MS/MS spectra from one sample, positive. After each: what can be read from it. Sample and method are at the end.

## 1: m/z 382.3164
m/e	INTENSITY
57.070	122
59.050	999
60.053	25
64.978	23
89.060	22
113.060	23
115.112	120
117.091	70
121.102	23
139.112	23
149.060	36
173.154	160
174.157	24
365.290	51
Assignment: Ion C19H44NO6+, likely [M+NH4]+ of C19H40O6; structure open. It comes off at 4.8 min.
Peaks:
365.290 C19H41O6+ (loss of NH3)
173.154 C10H21O2+
117.091 C6H13O2+
115.112 C7H15O+
59.050 C3H7O+
57.070 C4H9+
Structure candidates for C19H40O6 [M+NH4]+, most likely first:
0.21 5,8,11,14-tetramethyl-4,7,10,13,16-pentaoxaicosan-2-ol, CCCCOCC(C)OCC(C)OCC(C)OCC(C)OCC(C)O
0.10 CCCCOC(C)COC(C)COC(C)COC(C)COC(C)CO
0.06 CC(C)COC(C)COC(C)COC(C)COC(C)COC(C)CO
0.63 not listed

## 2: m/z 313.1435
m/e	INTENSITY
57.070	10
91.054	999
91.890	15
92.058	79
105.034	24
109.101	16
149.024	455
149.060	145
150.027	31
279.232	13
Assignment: Benzyl butyl phthalate, CCCCOC(=O)c1ccccc1C(=O)OCc1ccccc1 or a close isomer (C19H20O4, [M+H]+). It comes off at 5.7 min.
Peaks:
149.060 C9H9O2+ (loss of C10H12O2)
149.024 C8H5O3+ (loss of C11H16O)
91.054 C7H7+
Structure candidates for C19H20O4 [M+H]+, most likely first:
0.95 Benzyl butyl phthalate, CCCCOC(=O)c1ccccc1C(=O)OCc1ccccc1
0.05 not listed

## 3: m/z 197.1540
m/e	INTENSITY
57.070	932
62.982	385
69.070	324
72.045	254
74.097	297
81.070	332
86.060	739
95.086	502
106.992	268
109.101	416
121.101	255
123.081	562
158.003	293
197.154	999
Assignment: Ion formula C12H21O2+; adduct and structure open. It comes off at 4.7 min.
Peaks:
197.154 C12H21O2+ precursor
123.081 C8H11O+ (loss of C4H10O)
121.101 C9H13+ (loss of C3H8O2)
109.101 C8H13+ (loss of C4H8O2)
95.086 C7H11+ (loss of C5H10O2)
81.070 C6H9+ (loss of C6H12O2)
69.070 C5H9+ (loss of C7H12O2)
57.070 C4H9+ (loss of C8H12O2)

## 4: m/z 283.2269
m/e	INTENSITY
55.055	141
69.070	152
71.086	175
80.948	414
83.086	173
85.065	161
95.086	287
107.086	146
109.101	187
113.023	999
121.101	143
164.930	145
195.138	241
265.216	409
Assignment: Ion formula C17H31O3+; adduct and structure open. It comes off at 5.2 min.
Peaks:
265.216 C17H29O2+ (loss of H2O)
195.138 C12H19O2+ (loss of C5H12O)
121.101 C9H13+ (loss of C8H18O3)
113.023 C5H5O3+ (loss of C12H26)
109.101 C8H13+ (loss of C9H18O3)
107.086 C8H11+ (loss of C9H20O3)
95.086 C7H11+ (loss of C10H20O3)
85.065 C5H9O+ (loss of C12H22O2)
83.086 C6H11+
71.086 C5H11+
69.070 C5H9+
55.055 C4H7+

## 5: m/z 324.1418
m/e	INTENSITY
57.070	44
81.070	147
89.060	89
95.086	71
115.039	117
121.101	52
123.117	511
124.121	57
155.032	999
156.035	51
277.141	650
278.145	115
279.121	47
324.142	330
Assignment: Ion C14H23NNaO6+, likely [M+Na]+ of C14H23NO6; structure open. It comes off at 4.9 min.
Peaks:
324.142 C14H23NNaO6+ precursor
279.121 C13H20NaO5+ (loss of CH3NO)
155.032 C5H8NaO4+ (loss of C9H15NO2)
123.117 C9H15+
121.101 C9H13+
115.039 C5H7O3+
95.086 C7H11+
89.060 C4H9O2+
81.070 C6H9+
57.070 C4H9+

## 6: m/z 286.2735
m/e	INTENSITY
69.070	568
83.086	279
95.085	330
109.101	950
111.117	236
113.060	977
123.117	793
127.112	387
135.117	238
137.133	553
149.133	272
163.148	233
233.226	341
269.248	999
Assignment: Ion formula C17H36NO2+; adduct and structure open. It comes off at 5.7 min.
Peaks:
269.248 C17H33O2+ (loss of NH3)
233.226 C17H29+ (loss of 2 H2O + NH3)
149.133 C11H17+ (loss of C6H19NO2)
137.133 C10H17+ (loss of C7H19NO2)
135.117 C10H15+ (loss of C7H21NO2)
127.112 C8H15O+ (loss of C9H21NO)
123.117 C9H15+ (loss of C8H21NO2)
113.060 C6H9O2+ (loss of C11H27N)
111.117 C8H15+ (loss of C9H21NO2)
109.101 C8H13+ (loss of C9H23NO2)
95.085 C7H11+ (loss of C10H25NO2)
83.086 C6H11+
69.070 C5H9+

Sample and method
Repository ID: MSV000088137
